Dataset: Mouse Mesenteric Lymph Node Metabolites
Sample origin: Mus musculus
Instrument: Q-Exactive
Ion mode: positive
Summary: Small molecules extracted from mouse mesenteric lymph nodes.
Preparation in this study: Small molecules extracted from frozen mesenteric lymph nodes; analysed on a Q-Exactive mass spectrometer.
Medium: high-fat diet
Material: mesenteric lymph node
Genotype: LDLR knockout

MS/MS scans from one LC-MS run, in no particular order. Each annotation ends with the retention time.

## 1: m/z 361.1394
main peaks, 10-100%: m/z 227.1179 [C14H15N2O+]; 255.1124 [C15H15N2O2+]; 273.1228 [C15H17N2O3+ loss of C3H4O3]; 274.1258; 283.1071 [C16H15N2O3+ loss of C2H6O3]; 301.1174 [C16H17N2O4+ loss of C2H4O2]; 302.1213; 333.1438 [C17H21N2O5+ loss of CO]; 343.1282 [C18H19N2O5+ loss of H2O]; 361.1394 [C18H21N2O6+ precursor]
## 2: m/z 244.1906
main peaks, 10-100%: m/z 81.0700 [C6H9+]; 83.0856 [C6H11+]; 163.1481 [C12H19+ loss of CH7NO3]; 180.1748 [C12H22N+ loss of CH2O2 + H2O]; 226.1802 [C13H24NO2+ loss of H2O]; 227.1836
other peaks, 0-10%: m/z 95.0855 [C7H11+]; 97.1012 [C7H13+]; 107.0856 [C8H11+]; 181.1589 [C12H21O+ loss of CH5NO2]
## 3: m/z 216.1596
main peaks, 10-100%: m/z 69.0703 [C5H9+]; 135.1171 [C10H15+ loss of CH7NO3]; 152.1435 [C10H18N+ loss of CH2O2 + H2O]; 153.1277 [C10H17O+ loss of CH5NO2]; 198.1492 [C11H20NO2+ loss of H2O]; 199.1527
other peaks, 0-10%: m/z 97.0659 [C6H9O+]; 107.0854 [C8H11+]; 163.1139; 170.1542 [C10H20NO+ loss of CH2O2]
## 4: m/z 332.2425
main peaks, 10-100%: m/z 60.0812 [C3H10N+]; 85.0285 [C4H5O2+]; 145.0516; 332.2430 [C17H34NO5+ precursor]
other peaks, 0-10%: m/z 86.0322; 103.0402 [C4H7O3+]; 135.1187; 153.1295; 255.1629
## 5: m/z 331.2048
main peaks, 10-100%: m/z 210.1856 [C13H24NO+]; 211.1890; 251.1462 [C15H23OS+ loss of CH8N2O2]; 268.1725 [C15H26NOS+ loss of CH5NO2]; 286.1878; 314.1774 [C16H28NO3S+ loss of NH3]; 331.2047 [C16H31N2O3S+ precursor]
other peaks, 0-10%: m/z 95.0856 [C7H11+]; 97.0108 [C5H5S+]; 269.1765
## 6: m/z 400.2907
main peaks, 10-100%: m/z 59.0496 [C3H7O+]; 70.0660; 89.0597 [C4H9O2+]; 101.0607 [C5H9O2+]; 103.0754 [C5H11O2+]; 133.0862 [C6H13O3+]; 147.1017 [C7H15O3+]; 161.1192 [C11H15N+•]; 205.1466 [C13H19NO+•]; 383.2701
## 7: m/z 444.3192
main peaks, 10-100%: m/z 59.0496 [C3H7O+]; 86.0971; 89.0597 [C4H9O2+]; 103.0765 [C5H11O2+]; 133.0878; 147.1037; 152.0588
other peaks, 0-10%: m/z 70.0660; 191.1298; 427.2971
## 8: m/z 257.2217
main peaks, 10-100%: m/z 95.0856 [C7H11+]; 194.1910 [C13H24N+ loss of CH5NO2]; 240.1959 [C14H26NO2+ loss of NH3]; 241.1991
other peaks, 0-10%: m/z 81.0709 [C6H9+]; 83.0861 [C6H11+]; 97.1023 [C7H13+]; 121.1030; 177.1666; 240.1726
## 9: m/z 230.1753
main peaks, 10-100%: m/z 149.1327 [C11H17+ loss of CH7NO3]; 166.1592 [C11H20N+ loss of CH2O2 + H2O]; 212.1647 [C12H22NO2+ loss of H2O]; 213.1680
other peaks, 0-10%: m/z 69.0703 [C5H9+]; 83.0864 [C6H11+]; 93.0699 [C7H9+]; 167.1436 [C11H19O+ loss of CH5NO2]; 184.1725; 215.1137
## 10: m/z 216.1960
main peaks, 10-100%: m/z 69.0702 [C5H9+]; 81.0701 [C6H9+]; 83.0856 [C6H11+]; 95.0855 [C7H11+]; 97.1013 [C7H13+]; 107.0856 [C8H11+]; 121.1013 [C9H13+ loss of C3H13NO2]; 163.1482 [C12H19+ loss of 2 H2O + NH3]; 181.1588 [C12H21O+ loss of H2O + NH3]; 198.1857 [C12H24NO+ loss of H2O]
## 11: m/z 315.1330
main peaks, 10-100%: m/z 210.0942; 224.1105; 227.1183 [C14H15N2O+ loss of C3H4O3]; 228.1247; 255.1130 [C15H15N2O2+ loss of C2H4O2]; 256.1206 [C15H16N2O2+•]; 269.1284 [C16H17N2O2+ loss of CH2O2]; 272.1192; 287.1384 [C16H19N2O3+ loss of CO]; 297.1223 [C17H17N2O3+ loss of H2O]
## 12: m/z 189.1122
main peaks, 10-100%: m/z 55.0547 [C4H7+]; 73.0651 [C4H9O+]; 83.0855 [C6H11+]; 95.0865 [C7H11+ loss of C2H6O4]; 97.1012 [C7H13+ loss of C2H4O4]; 107.0855 [C8H11+ loss of CH6O4]; 125.0962 [C8H13O+ loss of CH2O2 + H2O]; 139.9824; 167.9771; 189.1121 [C9H17O4+ precursor]
## 13: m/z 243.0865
main peaks, 10-100%: m/z 172.0866 [C10H10N3+ loss of C2HNO2]; 216.0764 [C11H10N3O2+ loss of HCN]; 243.0873 [C12H11N4O2+ precursor]
other peaks, 0-10%: m/z 53.0095; 75.1029; 173.0939; 200.0841; 217.0825; 220.9086; 233.9476
## 14: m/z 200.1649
main peaks, 10-100%: m/z 67.0545 [C5H7+]; 74.0967 [C4H12N+]; 81.0700 [C6H9+]; 85.0648 [C5H9O+]; 95.0855 [C7H11+]; 114.0552 [C5H8NO2+ loss of C6H14]; 128.9510; 131.9746; 146.9635; 147.1171 [C11H15+ loss of 2 H2O + NH3]
## 15: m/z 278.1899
main peaks, 10-100%: m/z 84.0808 [C5H10N+]; 91.0542 [C7H7+ benzyl/tropylium]; 105.0699 [C8H9+]; 117.0699 [C9H9+]; 191.0856 [C15H11+ loss of C5H13N]; 233.1323 [C18H17+ loss of C2H7N]; 234.1355; 278.1896 [C20H24N+ precursor]
other peaks, 0-10%: m/z 155.0855 [C12H11+]; 218.1089 [C17H14+•]
## 16: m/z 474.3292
main peaks, 10-100%: m/z 59.0495 [C3H7O+]; 70.0661; 86.0974; 89.0597 [C4H9O2+]; 103.0754 [C5H11O2+]; 133.0861 [C6H13O3+]; 147.1037; 177.1147 [C11H15NO+•]
other peaks, 0-10%: m/z 87.0446 [C4H7O2+]; 191.1305

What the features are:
1 (361.1394): Ion C18H21N2O6+, likely [M+H]+ of C18H20N2O6; structure open. Estimated probability 0.97. tR 174 s.
Possible structures for C18H20N2O6 [M+H]+ (probability): CC1=C(CCC(=O)O)C(=Cc2[nH]c(C=O)c(C)c2CCC(=O)O)NC1=O (in silico) (0.09) | Cc1c(-c2[nH]c(C=O)c(CCC(=O)O)c2C)[nH]c(C=O)c1CCC(=O)O (in silico) (0.03) | Cc1c(C=O)[nH]c(-c2[nH]c(C=O)c(C)c2CCC(=O)O)c1CCC(=O)O (in silico) (0.03) | something else (0.85)
2 (244.1906): Ion C13H26NO3+, likely [M+H]+ of C13H25NO3; structure open. Likely class: Fatty Acyls. Estimated probability 0.97. tR 227 s.
Possible structures for C13H25NO3 [M+H]+ (probability): 13-amino-13-oxotridecanoic acid, NC(=O)CCCCCCCCCCCC(=O)O (in silico) (0.21) | something else (0.79)
3 (216.1596): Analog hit: a known compound | CCCC(C)CC(CN)CC(=O)O | [M+H]+ | delta +27.9949 | +CO. (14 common, 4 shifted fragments) Likely C11H21NO3, observed as [M+H]+. Treat the relationship as a lead only. tR 185 s.
4 (332.2425): Fragments are those of a acylcarnitine. Mass fits CAR 10:0;O, C17H33NO5, as [M+H]+. tR 202 s.
5 (331.2048): Ion formula C16H31N2O3S+; adduct and structure open. Likely class: Carboxylic acids and derivatives. tR 193 s.
6 (400.2907): Ion C18H42NO8+, likely [M+NH4]+ of C18H38O8; structure open. Likely class: Organooxygen compounds. tR 169 s.
7 (444.3192): Ion formula C20H46NO9+; adduct and structure open. Likely class: Organooxygen compounds. tR 176 s.
8 (257.2217): Ion C14H29N2O2+, likely [M+H]+ of C14H28N2O2; structure open. Likely class: Fatty Acyls. tR 216 s.
Possible structures (probability): tetradecanediamide, NC(=O)CCCCCCCCCCCCC(N)=O as [M+H]+ (0.44) | 13-cyanotridecanoic acid, N#CCCCCCCCCCCCCC(=O)O as [M+NH4]+ (0.07) | something else (0.49)
9 (230.1753): Ion C12H24NO3+, likely [M+H]+ of C12H23NO3; structure open. Likely class: Fatty Acyls. Estimated probability 0.96. tR 207 s.
Possible structures for C12H23NO3 [M+H]+ (probability): 12-amino-12-oxododecanoic acid, NC(=O)CCCCCCCCCCC(=O)O (in silico) (0.21) | something else (0.79)
10 (216.1960): Ion formula C12H26NO2+; adduct and structure open. Likely class: Fatty Acyls. Estimated probability 1.00. tR 211 s.
11 (315.1330): Ion C17H19N2O4+, likely [M+H]+ of C17H18N2O4; structure open. Estimated probability 0.78. tR 191 s.
Possible structures for C17H18N2O4 [M+H]+ (probability): C=CC1=C(C)C(=O)NC1=Cc1[nH]c(C=O)c(CCC(=O)O)c1C (0.27) | C=CC1=C(C)C(=Cc2[nH]c(C=O)c(CCC(=O)O)c2C)NC1=O (0.06) | something else (0.67)
12 (189.1122): Ion C9H17O4+, likely [M+H]+ of C9H16O4; structure open. Likely class: Fatty Acyls. tR 170 s.
Possible structures for C9H16O4 [M+H]+ (probability): Azelaic acid, O=C(O)CCCCCCCC(=O)O (0.48) | 3-ethylheptanedioic acid, CCC(CCCC(=O)O)CC(=O)O (0.03) | 3,4-dimethylheptanedioic acid, CC(CCC(=O)O)C(C)CC(=O)O (0.03) | something else (0.46)
13 (243.0865): Level 2: lumichrome | C12H10N4O2 | [M+H]+ | Cc1cc2nc3[nH]c(=O)[nH]c(=O)c3nc2cc1C. (Organoheterocyclic compounds > Pteridines and derivatives). tR 168 s.
14 (200.1649): Ion formula C11H22NO2+; adduct and structure open. tR 198 s.
Possible structures for C11H21NO2 [M+H]+ (probability): 10-oxoundecanamide, CC(=O)CCCCCCCCC(N)=O (0.15) | 11-oxoundecanamide, NC(=O)CCCCCCCCCC=O (0.08) | something else (0.77)
15 (278.1899): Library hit: Amitriptyline; C20H23N; [M+H]+; CN(C)CCC=C1c2ccccc2CCc2ccccc21. Class: Dibenzocycloheptenes. tR 226 s.
16 (474.3292): Ion C21H48NO10+, likely [M+NH4]+ of C21H44O10; structure open. Likely class: Organooxygen compounds. Estimated probability 0.98. tR 165 s.
Possible structures for C21H44O10 [M+NH4]+ (probability): CCOCCOCCOCCOCCOCCOCCOCCOCCOCCOC (0.12) | something else (0.88)
